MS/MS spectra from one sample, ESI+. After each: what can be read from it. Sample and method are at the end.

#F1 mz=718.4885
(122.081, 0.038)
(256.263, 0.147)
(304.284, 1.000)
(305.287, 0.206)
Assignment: Unknown. Eluted at 5.3 min.

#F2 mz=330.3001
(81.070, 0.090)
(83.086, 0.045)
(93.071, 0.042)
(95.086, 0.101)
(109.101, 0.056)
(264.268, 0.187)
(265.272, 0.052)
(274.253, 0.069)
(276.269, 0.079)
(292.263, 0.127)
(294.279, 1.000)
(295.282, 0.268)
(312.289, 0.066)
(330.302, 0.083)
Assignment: Ion C19H40NO3+, likely [M+H]+ of C19H39NO3; structure open. Confidence 0.92. Eluted at 5.4 min.
Possible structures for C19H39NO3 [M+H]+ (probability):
0.05 Penaresidin A, CCC(C)C(O)CCCCCCCCCCC1NC(CO)C1O
0.03 CCC(C)CC(O)CCCCCCCCCC1NC(CO)C1O
0.92 not listed
Annotated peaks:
81.070 C6H9+
83.086 C6H11+
95.086 C7H11+
109.101 C8H13+
264.268 C18H34N+ (CH6O3 lost)
276.269 C19H34N+ (3 H2O lost)
294.279 C19H36NO+ (2 H2O lost)
312.289 C19H38NO2+ (H2O lost)
330.302 C19H40NO3+ (precursor)

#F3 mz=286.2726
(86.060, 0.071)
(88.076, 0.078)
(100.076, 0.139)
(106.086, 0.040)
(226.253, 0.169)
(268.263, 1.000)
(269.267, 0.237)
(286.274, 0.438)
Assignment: The ion is C17H36NO2+. Confidence 1.00. Eluted at 5.4 min.
Annotated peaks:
86.060 C4H8NO+
88.076 C4H10NO+
100.076 C5H10NO+
226.253 C15H32N+ (C2H4O2 lost)
268.263 C17H34NO+ (H2O lost)
286.274 C17H36NO2+ (precursor)

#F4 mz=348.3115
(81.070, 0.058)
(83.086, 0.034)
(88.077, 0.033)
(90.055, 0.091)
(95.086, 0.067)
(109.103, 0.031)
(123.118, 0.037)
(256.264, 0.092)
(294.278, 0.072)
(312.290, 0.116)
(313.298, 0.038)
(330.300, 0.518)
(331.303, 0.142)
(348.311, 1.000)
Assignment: Ion C19H42NO4+, likely [M+H]+ of C19H41NO4; structure open. Confidence 0.84. Eluted at 5.4 min.
Annotated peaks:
81.070 C6H9+
83.086 C6H11+
88.077 C4H10NO+
90.055 C3H8NO2+
95.086 C7H11+
256.264 C16H34NO+ (C3H8O3 lost)
294.278 C19H36NO+ (3 H2O lost)
312.290 C19H38NO2+ (2 H2O lost)
330.300 C19H40NO3+ (H2O lost)
348.311 C19H42NO4+ (precursor)

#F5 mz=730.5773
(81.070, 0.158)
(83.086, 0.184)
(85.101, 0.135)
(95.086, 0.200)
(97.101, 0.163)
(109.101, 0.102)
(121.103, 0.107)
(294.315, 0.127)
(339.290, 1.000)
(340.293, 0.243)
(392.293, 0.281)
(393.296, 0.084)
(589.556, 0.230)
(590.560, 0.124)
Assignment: The ion is C41H81NO7P+. Class: Glycerophospholipids. Confidence 0.99. Eluted at 5.4 min.
Annotated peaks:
81.070 C6H9+
83.086 C6H11+
85.101 C6H13+
95.086 C7H11+
97.101 C7H13+
109.101 C8H13+
294.315 C20H40N+
339.290 C21H39O3+
589.556 C39H73O3+

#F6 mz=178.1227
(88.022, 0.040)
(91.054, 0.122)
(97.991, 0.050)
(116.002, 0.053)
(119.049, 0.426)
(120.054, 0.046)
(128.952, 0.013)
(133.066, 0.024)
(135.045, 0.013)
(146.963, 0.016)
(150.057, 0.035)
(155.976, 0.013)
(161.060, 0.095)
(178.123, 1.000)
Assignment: The ion is C11H16NO+. Confidence 1.00. Eluted at 5.4 min.
Annotated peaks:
91.054 C7H7+ (C4H9NO lost)
119.049 C8H7O+ (C3H9N lost)
178.123 C11H16NO+ (precursor)

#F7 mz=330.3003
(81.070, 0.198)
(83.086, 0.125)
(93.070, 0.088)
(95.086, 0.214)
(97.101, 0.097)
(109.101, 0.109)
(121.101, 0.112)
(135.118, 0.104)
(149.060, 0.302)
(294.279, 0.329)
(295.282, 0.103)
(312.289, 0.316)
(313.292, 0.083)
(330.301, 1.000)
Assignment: Ion C19H40NO3+, likely [M+H]+ of C19H39NO3; structure open. Confidence 0.86. Eluted at 5.4 min.
Annotated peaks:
81.070 C6H9+
83.086 C6H11+
93.070 C7H9+
95.086 C7H11+
97.101 C7H13+
109.101 C8H13+
121.101 C9H13+
294.279 C19H36NO+ (2 H2O lost)
312.289 C19H38NO2+ (H2O lost)
330.301 C19H40NO3+ (precursor)

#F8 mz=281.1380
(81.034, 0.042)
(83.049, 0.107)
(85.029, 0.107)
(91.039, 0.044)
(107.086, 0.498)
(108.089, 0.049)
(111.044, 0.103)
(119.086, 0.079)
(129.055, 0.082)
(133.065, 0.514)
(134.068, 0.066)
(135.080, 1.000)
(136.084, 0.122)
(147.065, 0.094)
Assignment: The ion is C15H21O5+. Confidence 0.99. Eluted at 5.4 min.
Possible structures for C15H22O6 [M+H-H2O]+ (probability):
0.09 Cc1ccc(C2OC(CO)C(O)C(C(O)CO)O2)cc1C
0.05 Cc1ccc(C2OCC(O)C(C(O)C(O)CO)O2)c(C)c1
0.86 not listed
Annotated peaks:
81.034 C5H5O+
83.049 C5H7O+
85.029 C4H5O2+
91.039 C3H7O3+
107.086 C8H11+
111.044 C6H7O2+
119.086 C9H11+
129.055 C6H9O3+
133.065 C9H9O+
135.080 C9H11O+
147.065 C6H11O4+

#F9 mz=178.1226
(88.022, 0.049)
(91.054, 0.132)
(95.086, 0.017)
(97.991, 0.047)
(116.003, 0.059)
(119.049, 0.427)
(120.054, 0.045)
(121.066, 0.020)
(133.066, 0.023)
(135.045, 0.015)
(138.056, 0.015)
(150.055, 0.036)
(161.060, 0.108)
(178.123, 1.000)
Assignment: The ion is C11H16NO+. Confidence 1.00. Eluted at 5.5 min.
Annotated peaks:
91.054 C7H7+ (C4H9NO lost)
119.049 C8H7O+ (C3H9N lost)
178.123 C11H16NO+ (precursor)

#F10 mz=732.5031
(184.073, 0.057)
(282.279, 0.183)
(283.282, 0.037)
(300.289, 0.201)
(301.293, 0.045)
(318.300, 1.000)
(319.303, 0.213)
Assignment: Unknown. Eluted at 5.5 min.

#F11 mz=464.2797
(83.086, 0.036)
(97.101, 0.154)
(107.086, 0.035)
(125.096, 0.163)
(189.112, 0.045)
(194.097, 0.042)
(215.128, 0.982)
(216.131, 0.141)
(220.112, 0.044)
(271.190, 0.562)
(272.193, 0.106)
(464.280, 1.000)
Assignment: No confident match or formula. Eluted at 5.5 min.

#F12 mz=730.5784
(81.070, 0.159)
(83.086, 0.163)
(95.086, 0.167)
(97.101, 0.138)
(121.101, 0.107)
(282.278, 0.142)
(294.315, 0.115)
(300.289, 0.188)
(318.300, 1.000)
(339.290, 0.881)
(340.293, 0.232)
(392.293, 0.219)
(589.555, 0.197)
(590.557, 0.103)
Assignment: The ion is C41H81NO7P+. Class: Glycerophospholipids. Confidence 0.99. Eluted at 5.6 min.
Annotated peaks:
81.070 C6H9+
83.086 C6H11+
95.086 C7H11+
97.101 C7H13+
121.101 C9H13+
282.278 C18H36NO+
294.315 C20H40N+
300.289 C18H38NO2+
318.300 C18H40NO3+
339.290 C21H39O3+
589.555 C39H73O3+

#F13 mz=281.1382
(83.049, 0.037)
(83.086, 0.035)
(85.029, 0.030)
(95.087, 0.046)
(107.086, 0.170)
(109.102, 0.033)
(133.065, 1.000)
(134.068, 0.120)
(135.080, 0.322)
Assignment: The ion is C15H21O5+. Confidence 0.99. Eluted at 5.6 min.
Annotated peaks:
95.087 C7H11+
107.086 C8H11+
133.065 C9H9O+
135.080 C9H11O+

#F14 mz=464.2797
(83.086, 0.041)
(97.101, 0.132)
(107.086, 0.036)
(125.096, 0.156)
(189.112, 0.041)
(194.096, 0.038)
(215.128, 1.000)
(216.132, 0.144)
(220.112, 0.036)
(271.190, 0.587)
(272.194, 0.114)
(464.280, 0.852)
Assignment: Not annotated. Eluted at 5.6 min.

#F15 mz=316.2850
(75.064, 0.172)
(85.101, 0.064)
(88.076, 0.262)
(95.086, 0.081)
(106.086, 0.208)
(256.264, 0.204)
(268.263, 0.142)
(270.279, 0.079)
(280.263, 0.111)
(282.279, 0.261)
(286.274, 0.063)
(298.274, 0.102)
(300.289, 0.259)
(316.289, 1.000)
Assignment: Not annotated. Eluted at 5.6 min.

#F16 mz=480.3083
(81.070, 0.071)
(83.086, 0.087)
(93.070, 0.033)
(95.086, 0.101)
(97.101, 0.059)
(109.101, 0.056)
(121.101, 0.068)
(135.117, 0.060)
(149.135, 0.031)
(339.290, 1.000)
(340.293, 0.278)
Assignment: lysophosphatidylethanolamine; LPE 18:1; C23H46NO7P; [M+H]+. Eluted at 5.6 min.
Annotated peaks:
81.070 C6H9+
83.086 C6H11+
95.086 C7H11+
97.101 C7H13+
109.101 C8H13+
121.101 C9H13+
135.117 C10H15+
339.290 C21H39O3+

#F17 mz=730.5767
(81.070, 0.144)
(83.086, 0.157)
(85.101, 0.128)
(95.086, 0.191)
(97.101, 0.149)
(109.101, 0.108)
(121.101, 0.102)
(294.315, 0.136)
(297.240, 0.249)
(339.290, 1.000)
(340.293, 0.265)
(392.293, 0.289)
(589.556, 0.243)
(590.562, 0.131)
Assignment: The ion is C41H81NO7P+. Class: Glycerophospholipids. Confidence 0.99. Eluted at 5.7 min.
Annotated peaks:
81.070 C6H9+
83.086 C6H11+
85.101 C6H13+
95.086 C7H11+
97.101 C7H13+
109.101 C8H13+
121.101 C9H13+
294.315 C20H40N+
339.290 C21H39O3+
589.556 C39H73O3+
590.562 C35H77NO3P+

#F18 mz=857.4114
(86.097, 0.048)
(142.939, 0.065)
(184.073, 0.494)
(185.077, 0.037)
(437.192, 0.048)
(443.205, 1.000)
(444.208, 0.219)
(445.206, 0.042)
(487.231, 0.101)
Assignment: Not annotated. Eluted at 5.7 min.

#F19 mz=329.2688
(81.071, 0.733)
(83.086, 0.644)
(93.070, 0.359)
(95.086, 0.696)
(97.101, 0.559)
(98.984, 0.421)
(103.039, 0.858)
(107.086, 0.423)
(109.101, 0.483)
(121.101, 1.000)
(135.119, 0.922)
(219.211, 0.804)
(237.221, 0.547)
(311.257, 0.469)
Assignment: Ion C19H37O4+, likely [M+H]+ of C19H36O4; structure open. Class: Glycerolipids. Confidence 0.95. Eluted at 5.7 min.
Annotated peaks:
81.071 C6H9+
83.086 C6H11+
93.070 C7H9+
95.086 C7H11+
97.101 C7H13+
103.039 C4H7O3+
107.086 C8H11+
109.101 C8H13+
121.101 C9H13+
219.211 C16H27+
237.221 C16H29O+ (C3H8O3 lost)
311.257 C19H35O3+ (H2O lost)

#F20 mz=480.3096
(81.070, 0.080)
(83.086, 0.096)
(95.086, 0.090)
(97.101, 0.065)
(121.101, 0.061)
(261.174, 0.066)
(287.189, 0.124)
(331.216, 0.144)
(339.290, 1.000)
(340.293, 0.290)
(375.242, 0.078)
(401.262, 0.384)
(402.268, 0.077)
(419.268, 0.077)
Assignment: [M+H]+ of LPE 18:1, C23H46NO7P (rule-based lipid annotation). Eluted at 5.7 min.
Annotated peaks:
81.070 C6H9+
83.086 C6H11+
95.086 C7H11+
97.101 C7H13+
121.101 C9H13+
331.216 C20H29NO3+•
339.290 C21H39O3+

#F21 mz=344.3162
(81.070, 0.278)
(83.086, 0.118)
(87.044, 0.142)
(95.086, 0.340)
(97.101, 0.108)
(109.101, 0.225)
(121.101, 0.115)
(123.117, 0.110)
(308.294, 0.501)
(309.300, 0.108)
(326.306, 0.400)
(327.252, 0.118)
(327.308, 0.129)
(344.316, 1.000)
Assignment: Ion C20H42NO3+, likely [M+H]+ of C20H41NO3; structure open. Confidence 0.89. Eluted at 5.8 min.
Annotated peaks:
81.070 C6H9+
83.086 C6H11+
87.044 C4H7O2+
95.086 C7H11+
97.101 C7H13+
109.101 C8H13+
121.101 C9H13+
123.117 C9H15+
308.294 C20H38NO+ (2 H2O lost)
326.306 C20H40NO2+ (H2O lost)
344.316 C20H42NO3+ (precursor)

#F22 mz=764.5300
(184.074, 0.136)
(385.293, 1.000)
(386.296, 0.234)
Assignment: No annotation. Eluted at 5.8 min.

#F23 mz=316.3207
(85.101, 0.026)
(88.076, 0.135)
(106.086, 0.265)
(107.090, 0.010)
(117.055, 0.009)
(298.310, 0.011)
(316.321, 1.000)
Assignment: The ion is C19H42NO2+. Confidence 1.00. Eluted at 5.8 min.
Annotated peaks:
85.101 C6H13+
298.310 C19H40NO+ (H2O lost)
316.321 C19H42NO2+ (precursor)

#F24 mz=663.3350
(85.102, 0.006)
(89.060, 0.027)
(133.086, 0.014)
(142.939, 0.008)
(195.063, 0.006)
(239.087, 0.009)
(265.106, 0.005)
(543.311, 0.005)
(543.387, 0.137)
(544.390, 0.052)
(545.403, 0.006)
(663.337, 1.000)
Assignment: No annotation. Eluted at 5.8 min.

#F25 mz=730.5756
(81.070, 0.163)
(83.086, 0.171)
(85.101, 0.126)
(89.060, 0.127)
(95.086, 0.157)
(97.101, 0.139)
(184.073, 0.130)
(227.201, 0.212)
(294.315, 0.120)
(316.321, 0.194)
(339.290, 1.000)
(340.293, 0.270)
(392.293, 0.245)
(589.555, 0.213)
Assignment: The ion is C41H81NO7P+. Class: Glycerophospholipids. Confidence 1.00. Eluted at 5.9 min.
Annotated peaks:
81.070 C6H9+
83.086 C6H11+
85.101 C6H13+
95.086 C7H11+
97.101 C7H13+
184.073 C5H15NO4P+
227.201 C14H27O2+
294.315 C20H40N+
316.321 C19H42NO2+
339.290 C21H39O3+
589.555 C39H73O3+

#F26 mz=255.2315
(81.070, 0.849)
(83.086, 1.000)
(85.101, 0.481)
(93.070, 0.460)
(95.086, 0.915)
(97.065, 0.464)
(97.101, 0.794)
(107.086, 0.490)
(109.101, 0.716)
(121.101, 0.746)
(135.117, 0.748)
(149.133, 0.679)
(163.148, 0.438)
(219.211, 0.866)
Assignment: The ion is C16H31O2+. Class: Fatty Acyls. Confidence 1.00. Eluted at 5.9 min.
Annotated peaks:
81.070 C6H9+
83.086 C6H11+
85.101 C6H13+
93.070 C7H9+
95.086 C7H11+
97.065 C6H9O+
97.101 C7H13+
107.086 C8H11+
109.101 C8H13+
121.101 C9H13+
135.117 C10H15+
219.211 C16H27+ (2 H2O lost)

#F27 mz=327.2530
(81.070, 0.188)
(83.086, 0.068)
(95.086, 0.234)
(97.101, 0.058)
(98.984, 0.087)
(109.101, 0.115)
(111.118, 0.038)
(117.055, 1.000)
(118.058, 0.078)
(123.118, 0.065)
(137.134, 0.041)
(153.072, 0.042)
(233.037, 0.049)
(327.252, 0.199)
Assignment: The ion is C19H35O4+. Confidence 0.98. Eluted at 5.9 min.
Annotated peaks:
81.070 C6H9+
83.086 C6H11+
95.086 C7H11+
97.101 C7H13+
109.101 C8H13+
117.055 C5H9O3+
327.252 C19H35O4+ (precursor)

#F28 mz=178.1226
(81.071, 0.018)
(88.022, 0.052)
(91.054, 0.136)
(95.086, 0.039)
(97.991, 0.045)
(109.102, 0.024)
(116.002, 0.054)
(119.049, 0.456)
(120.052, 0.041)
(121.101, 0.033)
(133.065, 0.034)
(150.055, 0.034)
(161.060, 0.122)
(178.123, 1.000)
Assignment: The ion is C11H16NO+. Confidence 1.00. Eluted at 6.0 min.
Annotated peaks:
81.071 C6H9+ (C5H7NO lost)
91.054 C7H7+ (C4H9NO lost)
95.086 C7H11+ (C4H5NO lost)
119.049 C8H7O+ (C3H9N lost)
121.101 C9H13+ (C2H3NO lost)
133.065 C9H9O+ (C2H7N lost)
178.123 C11H16NO+ (precursor)

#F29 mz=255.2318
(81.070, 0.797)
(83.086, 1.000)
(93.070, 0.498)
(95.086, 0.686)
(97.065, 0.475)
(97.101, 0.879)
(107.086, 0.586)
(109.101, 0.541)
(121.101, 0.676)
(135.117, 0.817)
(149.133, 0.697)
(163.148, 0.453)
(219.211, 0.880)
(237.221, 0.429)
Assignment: The ion is C16H31O2+. Class: Fatty Acyls. Confidence 1.00. Eluted at 6.0 min.
Annotated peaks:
81.070 C6H9+
83.086 C6H11+
93.070 C7H9+
95.086 C7H11+
97.065 C6H9O+
97.101 C7H13+
107.086 C8H11+
109.101 C8H13+
121.101 C9H13+
135.117 C10H15+
219.211 C16H27+ (2 H2O lost)
237.221 C16H29O+ (H2O lost)

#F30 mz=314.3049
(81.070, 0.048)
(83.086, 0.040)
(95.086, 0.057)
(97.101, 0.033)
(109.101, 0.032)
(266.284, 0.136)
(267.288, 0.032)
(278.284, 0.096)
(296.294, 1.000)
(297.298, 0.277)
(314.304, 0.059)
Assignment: Ion C19H40NO2+, likely [M+H]+ of C19H39NO2; structure open. Confidence 0.95. Eluted at 6.0 min.
Annotated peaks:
81.070 C6H9+
83.086 C6H11+
95.086 C7H11+
266.284 C18H36N+ (CH4O2 lost)
278.284 C19H36N+ (2 H2O lost)
296.294 C19H38NO+ (H2O lost)
314.304 C19H40NO2+ (precursor)

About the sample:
Organisms in the study include: Homo sapiens, Propionibacterium acnes
Instrument: Q Exactive
Preparation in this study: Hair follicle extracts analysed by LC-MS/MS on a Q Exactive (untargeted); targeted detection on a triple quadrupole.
Dataset: hair follicles propimycin detection
